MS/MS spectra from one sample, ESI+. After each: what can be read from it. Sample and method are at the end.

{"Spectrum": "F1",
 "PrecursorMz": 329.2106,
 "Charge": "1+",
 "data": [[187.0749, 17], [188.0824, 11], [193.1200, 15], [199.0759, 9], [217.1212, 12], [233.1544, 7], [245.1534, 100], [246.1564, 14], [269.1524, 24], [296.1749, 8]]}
Composition C21H29O3+; not identified further. (p = 1.00). RT = 7.9 min.
Peaks: 187.0749: C12H11O2+; 188.0824: C12H12O2+•; 199.0759: C13H11O2+; 217.1212: C14H17O2+; 245.1534: C16H21O2+ (C5H8O lost); 269.1524: C18H21O2+ (C3H8O lost)

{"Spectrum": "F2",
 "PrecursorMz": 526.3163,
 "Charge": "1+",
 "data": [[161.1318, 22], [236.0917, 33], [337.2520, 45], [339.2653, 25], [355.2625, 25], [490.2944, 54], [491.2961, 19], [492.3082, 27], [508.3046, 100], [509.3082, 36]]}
Ion formula probably C31H44NO6+. Likely class: Steroids and steroid derivatives. (p = 0.68). RT = 8.1 min.
Peaks: 161.1318: C12H17+; 236.0917: C12H14NO4+; 337.2520: C24H33O+; 339.2653: C24H35O+; 355.2625: C24H35O2+; 490.2944: C31H40NO4+ (2 H2O lost); 508.3046: C31H42NO5+ (H2O lost)

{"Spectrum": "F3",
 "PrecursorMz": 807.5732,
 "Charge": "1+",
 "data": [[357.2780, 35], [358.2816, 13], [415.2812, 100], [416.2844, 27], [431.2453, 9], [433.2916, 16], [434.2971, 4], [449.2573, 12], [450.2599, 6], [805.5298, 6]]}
Composition C48H80NaO8+; not identified further. Likely class: Steroids and steroid derivatives. (p = 1.00). RT = 8.3 min.
Peaks: 357.2780: C24H37O2+

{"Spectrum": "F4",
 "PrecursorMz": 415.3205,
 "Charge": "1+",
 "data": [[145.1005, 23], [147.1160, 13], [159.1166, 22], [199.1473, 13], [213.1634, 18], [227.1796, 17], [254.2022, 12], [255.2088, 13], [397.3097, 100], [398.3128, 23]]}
Composition C27H43O3+; not identified further. Likely class: Steroids and steroid derivatives. (p = 1.00). RT = 8.5 min.
Peaks: 145.1005: C11H13+; 147.1160: C11H15+; 159.1166: C12H15+; 199.1473: C15H19+; 213.1634: C16H21+; 227.1796: C17H23+; 254.2022: C19H26+•; 255.2088: C19H27+; 397.3097: C27H41O2+ (H2O lost)

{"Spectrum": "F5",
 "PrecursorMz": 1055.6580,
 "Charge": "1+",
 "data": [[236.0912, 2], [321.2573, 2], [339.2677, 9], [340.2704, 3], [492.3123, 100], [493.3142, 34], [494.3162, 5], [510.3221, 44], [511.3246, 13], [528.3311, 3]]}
Composition C62H91N2O12+; not identified further. (p = 0.92). RT = 8.5 min.
Peaks: 339.2677: C24H35O+

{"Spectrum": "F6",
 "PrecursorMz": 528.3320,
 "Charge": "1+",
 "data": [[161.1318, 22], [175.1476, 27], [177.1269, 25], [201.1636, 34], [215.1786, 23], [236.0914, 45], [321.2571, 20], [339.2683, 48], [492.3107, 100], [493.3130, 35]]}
C31H46NO6+; most likely C31H45NO6 as [M+H]+. No structure assigned. Likely class: Steroids and steroid derivatives. (p = 0.96). RT = 8.6 min.
Peaks: 161.1318: C12H17+; 175.1476: C13H19+; 177.1269: C12H17O+; 201.1636: C15H21+; 215.1786: C16H23+; 236.0914: C12H14NO4+; 321.2571: C24H33+; 339.2683: C24H35O+; 492.3107: C31H42NO4+ (2 H2O lost)
Ranked candidates for C31H45NO6 [M+H]+: CC(CCC(=O)Nc1ccc(O)c(C(=O)O)c1)C1CCC2C3CCC4CC(O)CCC4(C)C3CC(O)C12C (in silico) 0.18; CC(CCC(=O)Nc1ccc(O)c(C(=O)O)c1)C1CCC2C3C(O)CC4CC(O)CCC4(C)C3CCC12C 0.06; other 0.76

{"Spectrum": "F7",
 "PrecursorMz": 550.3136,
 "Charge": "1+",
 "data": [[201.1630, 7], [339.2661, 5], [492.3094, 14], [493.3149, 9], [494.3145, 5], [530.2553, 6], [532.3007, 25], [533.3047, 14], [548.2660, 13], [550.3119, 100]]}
C31H45NNaO6+; most likely C31H45NO6 as [M+Na]+. No structure assigned. Likely class: Steroids and steroid derivatives. (p = 0.90). RT = 8.6 min.
Peaks: 201.1630: C15H21+; 532.3007: C31H43NNaO5+ (H2O lost); 550.3119: precursor
Ranked candidates for C31H45NO6 [M+Na]+: CC(CCC(=O)Nc1ccc(O)c(C(=O)O)c1)C1CCC2C3CCC4CC(O)CCC4(C)C3CC(O)C12C (in silico) 0.15; CC(CCC(=O)Nc1ccc(O)c(C(=O)O)c1)C1CCC2C3C(O)CC4CC(O)CCC4(C)C3CCC12C 0.05; other 0.80

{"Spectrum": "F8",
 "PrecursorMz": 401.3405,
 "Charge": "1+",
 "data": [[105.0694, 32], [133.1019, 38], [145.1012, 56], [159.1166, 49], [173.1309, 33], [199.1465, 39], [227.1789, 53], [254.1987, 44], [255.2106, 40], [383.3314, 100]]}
Composition C27H45O2+; not identified further. Likely class: Steroids and steroid derivatives. (p = 1.00). RT = 8.7 min.
Peaks: 105.0694: C8H9+; 145.1012: C11H13+; 159.1166: C12H15+; 173.1309: C13H17+; 199.1465: C15H19+; 227.1789: C17H23+; 255.2106: C19H27+; 383.3314: C27H43O+ (H2O lost)
Ranked candidates: cholest-5-ene-3beta,7alpha,26-triol, CC(CO)CCCC(C)C1CCC2C3C(O)C=C4CC(O)CCC4(C)C3CCC12C as [M+H-H2O]+ 0.07; Cholesta-5,7-diene-1,3-diol, CC(C)CCCC(C)C1CCC2C3=CC=C4CC(O)CC(O)C4(C)C3CCC21C as [M+H]+ 0.07; 5beta-cholestane-3alpha,7alpha,12alpha,26-tetrol, CC(CO)CCCC(C)C1CCC2C3C(O)CC4CC(O)CCC4(C)C3CC(O)C12C as [M+H-2H2O]+ 0.03; other 0.83

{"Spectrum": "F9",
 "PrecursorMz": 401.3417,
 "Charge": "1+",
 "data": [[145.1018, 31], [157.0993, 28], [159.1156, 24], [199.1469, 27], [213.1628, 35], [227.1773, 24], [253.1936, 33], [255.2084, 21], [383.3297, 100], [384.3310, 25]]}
Composition C27H45O2+; not identified further. Likely class: Steroids and steroid derivatives. (p = 1.00). RT = 8.7 min.
Peaks: 159.1156: C12H15+; 199.1469: C15H19+; 213.1628: C16H21+; 227.1773: C17H23+; 255.2084: C19H27+; 383.3297: C27H43O+ (H2O lost)

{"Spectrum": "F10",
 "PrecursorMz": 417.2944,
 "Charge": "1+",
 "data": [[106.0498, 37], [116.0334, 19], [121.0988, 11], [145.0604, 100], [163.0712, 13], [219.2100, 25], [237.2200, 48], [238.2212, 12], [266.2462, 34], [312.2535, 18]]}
C21H41N2O6+; most likely C21H40N2O6 as [M+H]+. No structure assigned. Likely class: Carboxylic acids and derivatives. (p = 0.93). RT = 8.8 min.
Peaks: 106.0498: C3H8NO3+; 116.0334: C4H6NO3+; 145.0604: C5H9N2O3+; 163.0712: C5H11N2O4+; 219.2100: C16H27+; 237.2200: C16H29O+; 266.2462: C17H32NO+; 312.2535: C18H34NO3+
Ranked candidates for C21H40N2O6 [M+H]+: CCCCCCCCCCCCCC(O)CC(=O)NCC(=O)NC(CO)C(=O)O (in silico) 0.18; CC(C)CCCCCCCCCCC(O)CC(=O)NCC(=O)NC(CO)C(=O)O (in silico) 0.04; other 0.78

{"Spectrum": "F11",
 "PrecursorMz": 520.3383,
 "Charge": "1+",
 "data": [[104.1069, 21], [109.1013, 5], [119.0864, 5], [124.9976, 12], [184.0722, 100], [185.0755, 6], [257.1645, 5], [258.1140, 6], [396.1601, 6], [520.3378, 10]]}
Lipid: LPC 18:2 (C26H50NO7P, [M+H]+). RT = 8.8 min.
Peaks: 104.1069: C5H14NO+; 109.1013: C8H13+; 184.0722: C5H15NO4P+; 520.3378: precursor

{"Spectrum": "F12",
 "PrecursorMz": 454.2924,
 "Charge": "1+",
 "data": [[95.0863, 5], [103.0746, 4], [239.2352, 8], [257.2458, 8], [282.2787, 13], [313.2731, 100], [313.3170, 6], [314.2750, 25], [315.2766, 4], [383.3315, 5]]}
LPE 16:0, C21H44NO7P, [M+H]+; lysophosphatidylethanolamine by its class-specific fragments. The spectrum gives chain length, not branching or attachment site. RT = 8.9 min.
Peaks: 103.0746: C5H11O2+; 239.2352: C16H31O+; 257.2458: C16H33O2+; 282.2787: C18H36NO+; 313.2731: C19H37O3+

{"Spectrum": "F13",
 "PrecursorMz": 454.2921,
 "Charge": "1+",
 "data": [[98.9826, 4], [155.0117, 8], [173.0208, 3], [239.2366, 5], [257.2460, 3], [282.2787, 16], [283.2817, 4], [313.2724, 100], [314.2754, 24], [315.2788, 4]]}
LPE 16:0, C21H44NO7P, [M+H]+; lysophosphatidylethanolamine by its class-specific fragments. Branching and the place of the chain on the backbone are not determined. RT = 9.0 min.
Peaks: 239.2366: C16H31O+; 282.2787: C18H36NO+; 313.2724: C19H37O3+

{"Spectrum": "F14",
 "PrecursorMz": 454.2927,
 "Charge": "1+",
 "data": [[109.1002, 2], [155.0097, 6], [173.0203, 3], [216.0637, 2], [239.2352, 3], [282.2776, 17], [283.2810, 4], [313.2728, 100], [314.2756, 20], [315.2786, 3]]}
lysophosphatidylethanolamine; LPE 16:0; C21H44NO7P; [M+H]+. The spectrum gives chain length, not branching or attachment site. RT = 9.1 min.
Peaks: 155.0097: C3H8O5P+; 282.2776: C18H36NO+; 313.2728: C19H37O3+

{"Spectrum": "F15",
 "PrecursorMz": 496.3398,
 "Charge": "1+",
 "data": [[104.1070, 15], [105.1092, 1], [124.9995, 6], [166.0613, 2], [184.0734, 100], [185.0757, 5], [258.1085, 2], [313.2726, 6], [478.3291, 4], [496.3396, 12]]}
[M+H]+ of LPC 16:0, C24H50NO7P (rule-based lipid annotation). RT = 9.1 min.
Peaks: 104.1070: C5H14NO+; 124.9995: C2H6O4P+; 184.0734: C5H15NO4P+; 313.2726: C19H37O3+; 478.3291: C24H49NO6P+ (H2O lost); 496.3396: precursor

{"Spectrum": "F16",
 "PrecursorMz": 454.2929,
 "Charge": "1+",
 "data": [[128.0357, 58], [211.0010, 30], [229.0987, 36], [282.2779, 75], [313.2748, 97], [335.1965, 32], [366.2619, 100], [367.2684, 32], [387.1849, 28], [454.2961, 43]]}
Level 3: LPE 16:0 | C21H44NO7P | [M+H]+. RT = 9.2 min.
Peaks: 229.0987: C11H18O3P+; 282.2779: C18H36NO+; 335.1965: C16H32O5P+; 366.2619: C21H36NO4+ (H9O3P lost); 454.2961: precursor

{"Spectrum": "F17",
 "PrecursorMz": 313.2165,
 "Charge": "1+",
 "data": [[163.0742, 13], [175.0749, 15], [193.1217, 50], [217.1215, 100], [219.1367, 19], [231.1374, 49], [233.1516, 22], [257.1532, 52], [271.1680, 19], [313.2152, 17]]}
Composition C21H29O2+; not identified further. (p = 0.95). RT = 9.3 min.
Peaks: 163.0742: C10H11O2+; 175.0749: C11H11O2+; 193.1217: C12H17O2+; 217.1215: C14H17O2+ (C7H12 lost); 219.1367: C14H19O2+ (C7H10 lost); 231.1374: C15H19O2+ (C6H10 lost); 233.1516: C15H21O2+ (C6H8 lost); 257.1532: C17H21O2+ (C4H8 lost); 271.1680: C18H23O2+ (C3H6 lost); 313.2152: precursor
Ranked candidates for C21H30O3 [M+H-H2O]+: 11-Hydroxy-THC, CCCCCc1cc(O)c2c(c1)OC(C)(C)C1CCC(CO)=CC21 0.31; 7-Hydroxycannabidiol, C=C(C)C1CCC(CO)=CC1c1c(O)cc(CCCCC)cc1O 0.14; Cannabielsoin, C=C(C)C1CCC(C)(O)C2Oc3cc(CCCCC)cc(O)c3C12 0.12; 6beta-hydroxycannabidiol, C=C(C)C1CC(O)C(C)=CC1c1c(O)cc(CCCCC)cc1O 0.09; CCCCCc1cc(O)c2c(c1)OC(C)(CC(O)C=C(C)C)C=C2 0.06; other 0.28

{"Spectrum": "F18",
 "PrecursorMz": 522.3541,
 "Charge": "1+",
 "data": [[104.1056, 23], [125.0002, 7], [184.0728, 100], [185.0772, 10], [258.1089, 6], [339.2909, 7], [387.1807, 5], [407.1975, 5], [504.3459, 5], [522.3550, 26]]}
Fragments are those of a lysophosphatidylcholine. Mass fits LPC 18:1, C26H52NO7P, as [M+H]+. RT = 9.4 min.
Peaks: 125.0002: C2H6O4P+; 184.0728: C5H15NO4P+; 258.1089: C8H21NO6P+; 504.3459: C26H51NO6P+ (H2O lost); 522.3550: precursor

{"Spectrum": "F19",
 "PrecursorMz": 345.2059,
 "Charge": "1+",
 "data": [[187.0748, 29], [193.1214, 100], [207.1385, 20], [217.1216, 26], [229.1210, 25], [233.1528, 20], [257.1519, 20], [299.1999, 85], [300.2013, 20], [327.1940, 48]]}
Formula C21H28O4, ion [M+H]+. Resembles 11-Nor-9-carboxy-.DELTA.9-THC (C1CC(C(=O)O)=CC2c3c(O)cc(CCCCC)cc3OC(C)(C)C12) but not peak for peak; possibly an isomer. Compound class: Organoheterocyclic compounds / Benzopyrans. RT = 9.4 min.
Peaks: 187.0748: C12H11O2+; 193.1214: C12H17O2+; 217.1216: C14H17O2+; 229.1210: C15H17O2+; 257.1519: C17H21O2+ (C4H8O2 lost); 299.1999: C20H27O2+ (CH2O2 lost); 327.1940: C21H27O3+ (H2O lost)

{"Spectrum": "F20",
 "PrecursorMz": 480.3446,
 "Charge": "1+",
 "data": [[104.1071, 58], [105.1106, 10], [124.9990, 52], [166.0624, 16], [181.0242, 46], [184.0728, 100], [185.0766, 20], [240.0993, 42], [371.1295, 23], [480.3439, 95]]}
C24H51NO6P+; most likely C24H50NO6P as [M+H]+. No structure assigned. Likely class: Glycerophospholipids. (p = 0.95). RT = 9.4 min.
Peaks: 104.1071: C5H14NO+; 124.9990: C2H6O4P+; 166.0624: C5H13NO3P+; 184.0728: C5H15NO4P+; 240.0993: C8H19NO5P+; 480.3439: precursor

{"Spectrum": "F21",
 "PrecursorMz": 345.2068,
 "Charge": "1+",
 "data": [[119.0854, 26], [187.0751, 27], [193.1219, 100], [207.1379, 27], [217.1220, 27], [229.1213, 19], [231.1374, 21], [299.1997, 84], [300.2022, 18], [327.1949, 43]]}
C21H28O4, [M+H]+: 11-Nor-9-carboxy-.DELTA.9-THC or an isomer (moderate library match). CCCCCc1cc(O)c2c(c1)OC(C)(C)C1CCC(C(=O)O)=CC21. Belongs to Organoheterocyclic compounds > Benzopyrans. RT = 9.4 min.
Peaks: 119.0854: C9H11+; 187.0751: C12H11O2+; 193.1219: C12H17O2+; 217.1220: C14H17O2+; 229.1213: C15H17O2+; 231.1374: C15H19O2+; 299.1997: C20H27O2+ (CH2O2 lost); 327.1949: C21H27O3+ (H2O lost)

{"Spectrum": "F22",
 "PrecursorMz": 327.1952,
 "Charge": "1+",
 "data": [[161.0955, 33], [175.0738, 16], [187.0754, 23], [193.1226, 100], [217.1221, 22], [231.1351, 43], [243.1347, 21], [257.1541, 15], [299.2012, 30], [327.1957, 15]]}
Composition C21H27O3+; not identified further. Likely class: Benzopyrans. (p = 0.97). RT = 9.5 min.
Peaks: 161.0955: C11H13O+; 175.0738: C11H11O2+; 187.0754: C12H11O2+; 193.1226: C12H17O2+; 217.1221: C14H17O2+; 257.1541: C17H21O2+ (C4H6O lost); 299.2012: C20H27O2+ (CO lost); 327.1957: precursor
Ranked candidates: 11-Nor-9-carboxy-.DELTA.9-THC, CCCCCc1cc(O)c2c(c1)OC(C)(C)C1CCC(C(=O)O)=CC21 as [M+H-H2O]+ 0.30; CC1CCC2(C)C3(C)CC(=O)CC24c2c(ccc(O)c2CC14C)O3 as [M+H]+ 0.10; CCCCCc1cc(O)c2c(c1)OC(C)(C)C1CC=C(C(=O)O)CC21 as [M+H-H2O]+ 0.05; other 0.55

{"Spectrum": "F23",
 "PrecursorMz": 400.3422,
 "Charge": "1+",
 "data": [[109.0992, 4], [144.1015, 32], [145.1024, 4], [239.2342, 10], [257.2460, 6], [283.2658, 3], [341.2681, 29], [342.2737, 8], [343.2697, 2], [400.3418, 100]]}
Composition C23H46NO4+; not identified further. Likely class: Fatty Acyls. (p = 1.00). RT = 9.6 min.
Peaks: 144.1015: C7H14NO2+; 257.2460: C16H33O2+; 341.2681: C20H37O4+ (C3H9N lost); 400.3418: precursor

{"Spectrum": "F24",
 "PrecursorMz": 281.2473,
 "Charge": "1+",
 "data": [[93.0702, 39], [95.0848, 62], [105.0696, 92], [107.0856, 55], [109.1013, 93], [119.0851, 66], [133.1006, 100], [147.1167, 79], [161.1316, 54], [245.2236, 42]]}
Composition C18H33O2+; not identified further. (p = 1.00). RT = 9.6 min.
Peaks: 93.0702: C7H9+; 95.0848: C7H11+; 105.0696: C8H9+; 107.0856: C8H11+; 109.1013: C8H13+; 119.0851: C9H11+; 133.1006: C10H13+; 147.1167: C11H15+

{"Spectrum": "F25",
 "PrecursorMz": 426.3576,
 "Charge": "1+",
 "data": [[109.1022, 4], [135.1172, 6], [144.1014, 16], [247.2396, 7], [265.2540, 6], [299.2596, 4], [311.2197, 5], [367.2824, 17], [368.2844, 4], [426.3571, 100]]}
Composition C25H48NO4+; not identified further. Likely class: Fatty Acyls. (p = 1.00). RT = 9.8 min.
Peaks: 135.1172: C10H15+; 144.1014: C7H14NO2+; 311.2197: C18H31O4+; 367.2824: C22H39O4+ (C3H9N lost); 426.3571: precursor

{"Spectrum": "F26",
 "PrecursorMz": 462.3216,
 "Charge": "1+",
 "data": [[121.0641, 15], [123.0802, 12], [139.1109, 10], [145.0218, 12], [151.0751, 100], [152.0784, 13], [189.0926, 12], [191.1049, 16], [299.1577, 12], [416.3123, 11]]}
Composition C27H44NO5+; not identified further. (p = 0.97). RT = 9.8 min.
Peaks: 121.0641: C8H9O+; 123.0802: C8H11O+; 139.1109: C9H15O+; 151.0751: C9H11O2+; 191.1049: C12H15O2+; 416.3123: C26H42NO3+ (CH2O2 lost)

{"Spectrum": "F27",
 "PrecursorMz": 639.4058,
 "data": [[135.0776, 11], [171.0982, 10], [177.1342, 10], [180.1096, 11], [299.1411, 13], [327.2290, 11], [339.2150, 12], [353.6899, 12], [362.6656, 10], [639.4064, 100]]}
Not annotated. RT = 10.1 min

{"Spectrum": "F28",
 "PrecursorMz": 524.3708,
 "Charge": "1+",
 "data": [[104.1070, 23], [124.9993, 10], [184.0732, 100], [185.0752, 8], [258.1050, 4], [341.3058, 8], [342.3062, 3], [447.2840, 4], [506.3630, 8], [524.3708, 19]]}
Lipid: LPC 18:0 (C26H54NO7P, [M+H]+). The spectrum gives chain length, not branching or attachment site. RT = 10.1 min.
Peaks: 104.1070: C5H14NO+; 124.9993: C2H6O4P+; 184.0732: C5H15NO4P+; 341.3058: C21H41O3+; 524.3708: precursor

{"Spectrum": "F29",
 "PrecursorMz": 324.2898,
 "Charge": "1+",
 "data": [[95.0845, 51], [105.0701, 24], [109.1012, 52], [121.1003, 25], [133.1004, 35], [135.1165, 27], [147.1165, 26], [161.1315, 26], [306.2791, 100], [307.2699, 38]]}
Composition C20H38NO2+; not identified further. (p = 1.00). RT = 10.2 min.
Peaks: 95.0845: C7H11+; 105.0701: C8H9+; 109.1012: C8H13+; 121.1003: C9H13+; 133.1004: C10H13+; 135.1165: C10H15+; 147.1165: C11H15+; 161.1315: C12H17+; 306.2791: C20H36NO+ (H2O lost)

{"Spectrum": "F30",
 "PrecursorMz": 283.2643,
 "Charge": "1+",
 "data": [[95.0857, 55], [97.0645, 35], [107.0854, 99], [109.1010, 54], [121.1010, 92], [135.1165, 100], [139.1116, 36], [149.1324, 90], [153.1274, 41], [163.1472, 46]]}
C18H35O2+; most likely C18H34O2 as [M+H]+. No structure assigned. Likely class: Fatty Acyls. (p = 0.86). RT = 10.3 min.
Peaks: 95.0857: C7H11+; 97.0645: C6H9O+; 107.0854: C8H11+; 109.1010: C8H13+; 121.1010: C9H13+; 135.1165: C10H15+; 139.1116: C9H15O+; 149.1324: C11H17+; 153.1274: C10H17O+

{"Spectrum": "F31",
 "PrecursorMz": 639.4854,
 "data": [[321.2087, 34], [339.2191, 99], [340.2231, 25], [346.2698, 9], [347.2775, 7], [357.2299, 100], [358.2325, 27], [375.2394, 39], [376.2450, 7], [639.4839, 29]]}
Not annotated. RT = 10.3 min

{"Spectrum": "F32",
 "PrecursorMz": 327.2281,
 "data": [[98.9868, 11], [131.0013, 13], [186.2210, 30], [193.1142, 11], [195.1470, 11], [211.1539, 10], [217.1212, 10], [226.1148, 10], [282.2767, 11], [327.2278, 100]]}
Not annotated. RT = 10.5 min

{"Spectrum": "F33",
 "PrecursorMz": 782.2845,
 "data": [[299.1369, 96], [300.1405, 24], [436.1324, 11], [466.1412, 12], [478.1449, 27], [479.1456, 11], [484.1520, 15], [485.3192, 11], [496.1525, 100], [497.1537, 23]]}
No confident match or formula. RT = 10.9 min

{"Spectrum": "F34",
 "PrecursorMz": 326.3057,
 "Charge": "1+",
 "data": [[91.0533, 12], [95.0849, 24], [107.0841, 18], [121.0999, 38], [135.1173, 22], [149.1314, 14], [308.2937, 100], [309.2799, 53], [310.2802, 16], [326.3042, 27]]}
Composition C20H40NO2+; not identified further. (p = 1.00). RT = 11.0 min.
Peaks: 91.0533: C7H7+; 95.0849: C7H11+; 121.0999: C9H13+; 135.1173: C10H15+; 149.1314: C11H17+; 308.2937: C20H38NO+ (H2O lost); 326.3042: precursor

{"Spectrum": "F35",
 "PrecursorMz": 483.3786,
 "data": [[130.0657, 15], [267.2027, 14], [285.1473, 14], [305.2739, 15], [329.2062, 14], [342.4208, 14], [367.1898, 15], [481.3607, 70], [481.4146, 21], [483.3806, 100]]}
Not annotated. RT = 11.6 min

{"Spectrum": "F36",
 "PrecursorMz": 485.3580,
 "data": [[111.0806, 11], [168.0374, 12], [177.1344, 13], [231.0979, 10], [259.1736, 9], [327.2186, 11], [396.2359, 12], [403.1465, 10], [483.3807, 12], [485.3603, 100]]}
Unknown. RT = 12.0 min

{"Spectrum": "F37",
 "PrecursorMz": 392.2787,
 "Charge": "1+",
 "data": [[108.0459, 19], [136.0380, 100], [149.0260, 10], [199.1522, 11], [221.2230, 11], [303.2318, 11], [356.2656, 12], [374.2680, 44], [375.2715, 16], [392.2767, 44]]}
Composition C23H38NO4+; not identified further. (p = 0.96). RT = 12.2 min.
Peaks: 136.0380: C7H6NO2+; 303.2318: C20H31O2+ (C3H7NO2 lost); 374.2680: C23H36NO3+ (H2O lost); 392.2767: precursor

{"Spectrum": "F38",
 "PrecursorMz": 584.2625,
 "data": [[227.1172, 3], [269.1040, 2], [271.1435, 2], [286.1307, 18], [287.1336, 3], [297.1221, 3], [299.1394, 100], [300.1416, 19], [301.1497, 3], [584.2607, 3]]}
Unknown. RT = 13.2 min

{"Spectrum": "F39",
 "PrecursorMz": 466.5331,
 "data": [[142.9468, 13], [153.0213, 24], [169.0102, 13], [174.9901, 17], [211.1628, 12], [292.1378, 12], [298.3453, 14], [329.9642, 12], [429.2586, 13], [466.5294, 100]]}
Not annotated. RT = 13.9 min

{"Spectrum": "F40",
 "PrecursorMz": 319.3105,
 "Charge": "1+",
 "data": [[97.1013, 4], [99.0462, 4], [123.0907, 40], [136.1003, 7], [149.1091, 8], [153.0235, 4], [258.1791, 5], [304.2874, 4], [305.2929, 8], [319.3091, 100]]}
Composition C21H39N2+; not identified further. (p = 0.90). RT = 14.1 min.
Peaks: 97.1013: C7H13+; 123.0907: C7H11N2+; 304.2874: C20H36N2+•; 305.2929: C20H37N2+ (CH2 lost); 319.3091: precursor

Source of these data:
The study covers: Homo sapiens, Rattus norvegicus
Instrument: maXis
Preparation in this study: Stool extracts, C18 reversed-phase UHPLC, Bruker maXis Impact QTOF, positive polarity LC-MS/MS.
Material: stool
Method: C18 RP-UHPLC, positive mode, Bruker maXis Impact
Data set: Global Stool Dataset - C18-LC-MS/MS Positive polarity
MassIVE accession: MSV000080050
